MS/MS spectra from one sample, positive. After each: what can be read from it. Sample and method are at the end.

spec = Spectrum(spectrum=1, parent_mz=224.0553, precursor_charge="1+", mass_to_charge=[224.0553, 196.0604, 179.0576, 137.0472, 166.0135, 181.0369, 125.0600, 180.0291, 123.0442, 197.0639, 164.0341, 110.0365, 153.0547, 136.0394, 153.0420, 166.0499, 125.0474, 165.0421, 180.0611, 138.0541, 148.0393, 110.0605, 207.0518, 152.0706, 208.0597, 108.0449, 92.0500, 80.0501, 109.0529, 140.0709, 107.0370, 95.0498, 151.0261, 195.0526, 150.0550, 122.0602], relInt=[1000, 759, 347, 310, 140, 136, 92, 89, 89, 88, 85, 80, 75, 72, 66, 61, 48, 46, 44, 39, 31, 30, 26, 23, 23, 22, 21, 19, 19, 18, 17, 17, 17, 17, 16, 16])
The ion is C10H10NO5+. Confidence 1.00. Elutes at 126 s.
Annotated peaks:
  110.0365 C6H6O2+•
  123.0442 C7H7O2+
  125.0600 C7H9O2+
  136.0394 C7H6NO2+
  137.0472 C7H7NO2+•
  148.0393 C8H6NO2+
  153.0547 C8H9O3+
  164.0341 C8H6NO3+
  166.0135 C7H4NO4+
  166.0499 C8H8NO3+
  179.0576 C9H9NO3+•
  180.0291 C8H6NO4+
  181.0369 C8H7NO4+•
  196.0604 C9H10NO4+
  224.0553 precursor

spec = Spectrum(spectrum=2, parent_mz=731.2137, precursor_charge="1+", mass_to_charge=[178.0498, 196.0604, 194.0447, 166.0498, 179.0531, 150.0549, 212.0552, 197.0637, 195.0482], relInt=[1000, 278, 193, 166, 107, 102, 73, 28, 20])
Unknown. Elutes at 121 s.

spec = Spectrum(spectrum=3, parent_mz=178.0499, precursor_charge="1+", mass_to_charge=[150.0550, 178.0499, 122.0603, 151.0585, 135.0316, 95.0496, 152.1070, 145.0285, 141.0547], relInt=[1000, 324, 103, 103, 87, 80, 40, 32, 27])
The ion is C9H8NO3+. Confidence 1.00. Elutes at 131 s.
Annotated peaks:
  95.0496 C6H7O+
  122.0603 C7H8NO+
  150.0550 C8H8NO2+
  178.0499 precursor

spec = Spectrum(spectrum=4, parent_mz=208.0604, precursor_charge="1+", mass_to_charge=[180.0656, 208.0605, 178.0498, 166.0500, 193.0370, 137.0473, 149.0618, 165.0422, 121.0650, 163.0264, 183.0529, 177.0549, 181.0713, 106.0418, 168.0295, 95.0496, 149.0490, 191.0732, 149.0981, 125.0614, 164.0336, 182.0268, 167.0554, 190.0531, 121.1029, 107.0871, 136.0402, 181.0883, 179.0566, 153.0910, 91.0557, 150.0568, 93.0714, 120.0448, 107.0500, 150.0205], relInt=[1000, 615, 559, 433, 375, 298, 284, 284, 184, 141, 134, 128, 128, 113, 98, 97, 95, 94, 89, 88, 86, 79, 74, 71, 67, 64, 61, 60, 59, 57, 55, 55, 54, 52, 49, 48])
The ion is C10H10NO4+. Possibly formed in the source. Confidence 0.99. Elutes at 129 s.
Annotated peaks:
  95.0496 C6H7O+
  106.0418 C7H6O+•
  107.0500 C7H7O+
  120.0448 C7H6NO+
  121.0650 C8H9O+
  136.0402 C7H6NO2+
  137.0473 C7H7NO2+•
  163.0264 C8H5NO3+•
  164.0336 C8H6NO3+
  165.0422 C8H7NO3+•
  166.0500 C8H8NO3+
  168.0295 C7H6NO4+
  178.0498 C9H8NO3+
  180.0656 C9H10NO3+
  183.0529 C8H9NO4+•
  193.0370 C9H7NO4+•
  208.0605 precursor

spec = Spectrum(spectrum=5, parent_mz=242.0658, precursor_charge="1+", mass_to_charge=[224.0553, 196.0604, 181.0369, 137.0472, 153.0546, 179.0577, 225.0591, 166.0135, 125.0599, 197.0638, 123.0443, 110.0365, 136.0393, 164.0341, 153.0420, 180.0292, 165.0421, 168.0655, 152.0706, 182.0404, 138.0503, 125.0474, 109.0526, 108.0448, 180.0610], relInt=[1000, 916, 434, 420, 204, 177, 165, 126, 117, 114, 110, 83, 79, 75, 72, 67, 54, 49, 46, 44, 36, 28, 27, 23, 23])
The ion is C10H12NO6+. Confidence 1.00. Elutes at 125 s.
Annotated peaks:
  123.0443 C7H7O2+
  125.0599 C7H9O2+
  136.0393 C7H6NO2+
  137.0472 C7H7NO2+•
  152.0706 C8H10NO2+
  153.0546 C8H9O3+
  164.0341 C8H6NO3+
  166.0135 C7H4NO4+
  168.0655 C8H10NO3+
  179.0577 C9H9NO3+•
  180.0292 C8H6NO4+
  181.0369 C8H7NO4+•
  196.0604 C9H10NO4+
  224.0553 C10H10NO5+

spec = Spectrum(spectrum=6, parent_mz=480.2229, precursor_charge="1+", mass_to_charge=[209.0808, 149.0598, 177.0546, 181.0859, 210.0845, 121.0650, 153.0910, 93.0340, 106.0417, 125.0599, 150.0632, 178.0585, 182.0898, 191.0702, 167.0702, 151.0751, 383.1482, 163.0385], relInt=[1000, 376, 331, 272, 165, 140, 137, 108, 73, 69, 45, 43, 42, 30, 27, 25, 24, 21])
C24H34NO9+; most likely C24H30O9 as [M+NH4]+. No structure assigned. Confidence 0.96. Elutes at 128 s.
Annotated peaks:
  93.0340 C6H5O+
  121.0650 C8H9O+
  125.0599 C7H9O2+
  149.0598 C9H9O2+
  153.0910 C9H13O2+
  177.0546 C10H9O3+
  181.0859 C10H13O3+
  209.0808 C11H13O4+

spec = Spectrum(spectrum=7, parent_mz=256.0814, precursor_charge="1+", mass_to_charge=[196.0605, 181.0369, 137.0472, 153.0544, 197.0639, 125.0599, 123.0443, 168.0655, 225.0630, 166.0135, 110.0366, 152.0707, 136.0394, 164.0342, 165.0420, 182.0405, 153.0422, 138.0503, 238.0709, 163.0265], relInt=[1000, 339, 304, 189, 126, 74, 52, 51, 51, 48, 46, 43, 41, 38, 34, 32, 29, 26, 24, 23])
C11H14NO6+; most likely C11H13NO6 as [M+H]+. No structure assigned. Confidence 0.98. Elutes at 131 s.
Annotated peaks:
  123.0443 C7H7O2+
  125.0599 C7H9O2+
  136.0394 C7H6NO2+
  137.0472 C7H7NO2+•
  152.0707 C8H10NO2+
  153.0544 C8H9O3+
  166.0135 C7H4NO4+
  168.0655 C8H10NO3+
  181.0369 C8H7NO4+•
  196.0605 C9H10NO4+

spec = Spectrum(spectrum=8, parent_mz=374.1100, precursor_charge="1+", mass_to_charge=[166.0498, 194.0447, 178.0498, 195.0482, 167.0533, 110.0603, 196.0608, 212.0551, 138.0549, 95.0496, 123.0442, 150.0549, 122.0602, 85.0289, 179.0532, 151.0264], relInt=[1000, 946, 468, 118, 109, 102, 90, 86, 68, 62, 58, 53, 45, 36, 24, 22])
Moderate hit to DIMBOA + O-Hex, COc1ccc2c(c1)OC(OC1OC(CO)C(O)C(O)C1O)C(=O)N2O; C15H19NO10 as [M+H]+. The formula is firmer than the structure. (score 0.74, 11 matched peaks). Elutes at 121 s.
Annotated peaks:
  85.0289 C4H5O2+
  95.0496 C6H7O+
  110.0603 C6H8NO+
  122.0602 C7H8NO+
  138.0549 C7H8NO2+
  166.0498 C8H8NO3+
  178.0498 C9H8NO3+
  194.0447 C9H8NO4+
  196.0608 C9H10NO4+
  212.0551 C9H10NO5+

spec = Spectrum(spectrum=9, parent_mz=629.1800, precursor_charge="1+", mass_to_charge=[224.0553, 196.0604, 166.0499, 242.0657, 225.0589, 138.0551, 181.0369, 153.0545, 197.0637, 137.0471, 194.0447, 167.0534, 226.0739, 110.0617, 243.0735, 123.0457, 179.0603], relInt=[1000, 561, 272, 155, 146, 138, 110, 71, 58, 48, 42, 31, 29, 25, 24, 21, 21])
No annotation. Elutes at 126 s.

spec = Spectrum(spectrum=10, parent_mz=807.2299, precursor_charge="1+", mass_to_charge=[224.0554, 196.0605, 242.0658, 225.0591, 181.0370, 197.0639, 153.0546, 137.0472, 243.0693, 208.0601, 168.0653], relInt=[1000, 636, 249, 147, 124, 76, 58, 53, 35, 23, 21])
The ion is C32H43N2O22+. Likely class: Organooxygen compounds. Confidence 0.93. Elutes at 127 s.
Structure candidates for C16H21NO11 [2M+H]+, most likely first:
  COc1ccc2c(c1OC)OC(OC1OC(CO)C(O)C(O)C1O)C(=O)N2O, p=30%
  none of these, p=70%
Annotated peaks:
  153.0546 C8H9O3+
  181.0370 C8H7NO4+•
  196.0605 C9H10NO4+
  224.0554 C10H10NO5+
  242.0658 C10H12NO6+

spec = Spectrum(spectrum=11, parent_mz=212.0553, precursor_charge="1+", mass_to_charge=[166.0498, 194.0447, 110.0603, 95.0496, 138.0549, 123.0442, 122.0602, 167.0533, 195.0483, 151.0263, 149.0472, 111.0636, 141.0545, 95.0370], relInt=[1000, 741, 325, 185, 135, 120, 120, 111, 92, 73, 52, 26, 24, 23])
The ion is C9H10NO5+. Confidence 1.00. Elutes at 125 s.
Annotated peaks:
  95.0496 C6H7O+
  110.0603 C6H8NO+
  122.0602 C7H8NO+
  123.0442 C7H7O2+
  138.0549 C7H8NO2+
  166.0498 C8H8NO3+
  194.0447 C9H8NO4+

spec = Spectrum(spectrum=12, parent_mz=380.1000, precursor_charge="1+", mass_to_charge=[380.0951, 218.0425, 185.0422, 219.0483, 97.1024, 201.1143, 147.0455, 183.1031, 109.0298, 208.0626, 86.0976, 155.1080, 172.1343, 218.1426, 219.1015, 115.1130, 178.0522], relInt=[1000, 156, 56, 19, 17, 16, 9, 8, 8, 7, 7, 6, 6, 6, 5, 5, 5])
Not annotated. Elutes at 129 s.

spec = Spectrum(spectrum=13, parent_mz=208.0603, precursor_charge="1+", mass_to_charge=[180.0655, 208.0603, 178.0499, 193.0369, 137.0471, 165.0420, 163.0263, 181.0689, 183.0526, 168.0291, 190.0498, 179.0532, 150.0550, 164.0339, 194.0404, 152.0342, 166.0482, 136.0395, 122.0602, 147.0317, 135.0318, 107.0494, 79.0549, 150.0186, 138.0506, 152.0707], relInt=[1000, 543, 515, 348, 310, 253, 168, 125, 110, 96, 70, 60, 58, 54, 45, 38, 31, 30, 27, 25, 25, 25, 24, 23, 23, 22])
The ion is C10H10NO4+. Possibly formed in the source. Confidence 1.00. Elutes at 120 s.
Annotated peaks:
  137.0471 C7H7NO2+•
  150.0550 C8H8NO2+
  163.0263 C8H5NO3+•
  164.0339 C8H6NO3+
  165.0420 C8H7NO3+•
  168.0291 C7H6NO4+
  178.0499 C9H8NO3+
  180.0655 C9H10NO3+
  183.0526 C8H9NO4+•
  190.0498 C10H8NO3+
  193.0369 C9H7NO4+•
  208.0603 precursor

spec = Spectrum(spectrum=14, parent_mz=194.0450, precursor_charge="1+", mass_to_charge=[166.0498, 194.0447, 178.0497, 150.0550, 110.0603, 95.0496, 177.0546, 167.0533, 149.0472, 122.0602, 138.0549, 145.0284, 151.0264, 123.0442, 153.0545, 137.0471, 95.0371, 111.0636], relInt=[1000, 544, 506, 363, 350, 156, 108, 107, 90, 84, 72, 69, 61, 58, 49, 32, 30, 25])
The ion is C9H8NO4+. Confidence 1.00. Elutes at 129 s.
Annotated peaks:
  95.0496 C6H7O+
  110.0603 C6H8NO+
  122.0602 C7H8NO+
  123.0442 C7H7O2+
  138.0549 C7H8NO2+
  150.0550 C8H8NO2+
  166.0498 C8H8NO3+
  194.0447 precursor

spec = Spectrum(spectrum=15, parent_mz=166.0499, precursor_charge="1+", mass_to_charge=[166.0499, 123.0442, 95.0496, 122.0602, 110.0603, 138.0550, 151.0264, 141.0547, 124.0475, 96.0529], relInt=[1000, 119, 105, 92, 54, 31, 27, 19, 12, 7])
Formula C8H7NO3, ion [M+H]+. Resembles Coixol (COc1ccc2[nH]c(=O)oc2c1) but not peak for peak; possibly an isomer. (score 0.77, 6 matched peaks) May be an in-source fragment of scan 9. Elutes at 123 s.
Annotated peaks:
  95.0496 C6H7O+
  110.0603 C6H8NO+
  122.0602 C7H8NO+
  123.0442 C7H7O2+
  138.0550 C7H8NO2+
  151.0264 C7H5NO3+•
  166.0499 precursor

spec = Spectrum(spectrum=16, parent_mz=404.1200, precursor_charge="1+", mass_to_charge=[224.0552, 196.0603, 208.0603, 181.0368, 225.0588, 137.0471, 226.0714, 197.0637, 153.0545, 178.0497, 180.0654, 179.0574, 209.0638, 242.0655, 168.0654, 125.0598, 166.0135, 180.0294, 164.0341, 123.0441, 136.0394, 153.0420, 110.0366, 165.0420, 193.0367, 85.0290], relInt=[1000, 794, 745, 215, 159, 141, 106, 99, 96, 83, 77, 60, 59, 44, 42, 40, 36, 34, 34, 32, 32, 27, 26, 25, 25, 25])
C16H22NO11+; most likely C16H21NO11 as [M+H]+. No structure assigned. Confidence 0.94. Elutes at 122 s.
Structure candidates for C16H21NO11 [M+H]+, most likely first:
  COc1ccc2c(c1OC)OC(OC1OC(CO)C(O)C(O)C1O)C(=O)N2O, p=46%
  COc1cc2c(cc1OC)N(O)C(=O)C(OC1OC(CO)C(O)C(O)C1O)O2 (in silico), p=3%
  none of these, p=51%
Annotated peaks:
  125.0598 C7H9O2+
  137.0471 C7H7NO2+•
  153.0545 C8H9O3+
  168.0654 C8H10NO3+
  178.0497 C9H8NO3+
  180.0654 C9H10NO3+
  181.0368 C8H7NO4+•
  196.0603 C9H10NO4+
  208.0603 C10H10NO4+
  224.0552 C10H10NO5+
  226.0714 C10H12NO5+
  242.0655 C10H12NO6+

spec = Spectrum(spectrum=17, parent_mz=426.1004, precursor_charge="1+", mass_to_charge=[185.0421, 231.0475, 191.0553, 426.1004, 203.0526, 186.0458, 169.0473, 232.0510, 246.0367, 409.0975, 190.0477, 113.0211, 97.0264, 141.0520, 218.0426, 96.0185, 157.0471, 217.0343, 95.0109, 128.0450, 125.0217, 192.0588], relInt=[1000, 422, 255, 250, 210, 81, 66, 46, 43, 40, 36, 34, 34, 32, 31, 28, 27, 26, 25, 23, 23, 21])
C16H21NNaO11+; most likely C16H21NO11 as [M+Na]+. No structure assigned. Likely class: Organooxygen compounds. Confidence 0.96. Elutes at 125 s.
Structure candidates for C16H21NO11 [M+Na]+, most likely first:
  COc1ccc2c(c1OC)OC(OC1OC(CO)C(O)C(O)C1O)C(=O)N2O, p=46%
  COc1ccc2c(c1)OC(O)(C1(O)C(O)OC(CO)C(O)C1O)C(=O)N2OC, p=5%
  COc1cc2c(cc1OC)N(O)C(=O)C(OC1OC(CO)C(O)C(O)C1O)O2 (in silico), p=4%
  COc1c(CO)ccc2c1OC(OC1OC(CO)C(O)C(O)C1O)C(=O)N2O, p=4%
  none of these, p=41%
Annotated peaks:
  169.0473 C6H10NaO4+
  185.0421 C6H10NaO5+
  191.0553 C7H11O6+
  203.0526 C6H12NaO6+
  231.0475 C7H12NaO7+
  246.0367 C10H9NNaO5+
  426.1004 precursor

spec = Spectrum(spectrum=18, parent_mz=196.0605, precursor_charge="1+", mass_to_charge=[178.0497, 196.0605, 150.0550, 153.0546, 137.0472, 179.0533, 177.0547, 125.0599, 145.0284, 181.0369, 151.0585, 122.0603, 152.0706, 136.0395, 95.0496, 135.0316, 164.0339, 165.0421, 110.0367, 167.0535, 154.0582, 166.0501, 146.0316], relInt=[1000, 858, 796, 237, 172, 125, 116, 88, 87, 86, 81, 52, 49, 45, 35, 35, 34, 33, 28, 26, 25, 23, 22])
The ion is C9H10NO4+. Confidence 1.00. Elutes at 127 s.
Annotated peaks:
  122.0603 C7H8NO+
  125.0599 C7H9O2+
  136.0395 C7H6NO2+
  137.0472 C7H7NO2+•
  150.0550 C8H8NO2+
  152.0706 C8H10NO2+
  153.0546 C8H9O3+
  178.0497 C9H8NO3+
  196.0605 precursor

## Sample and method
Source: Zea mays
MS platform: Q-Exactive
This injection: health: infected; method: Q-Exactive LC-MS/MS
Dataset: 3D-Maize I
Accession: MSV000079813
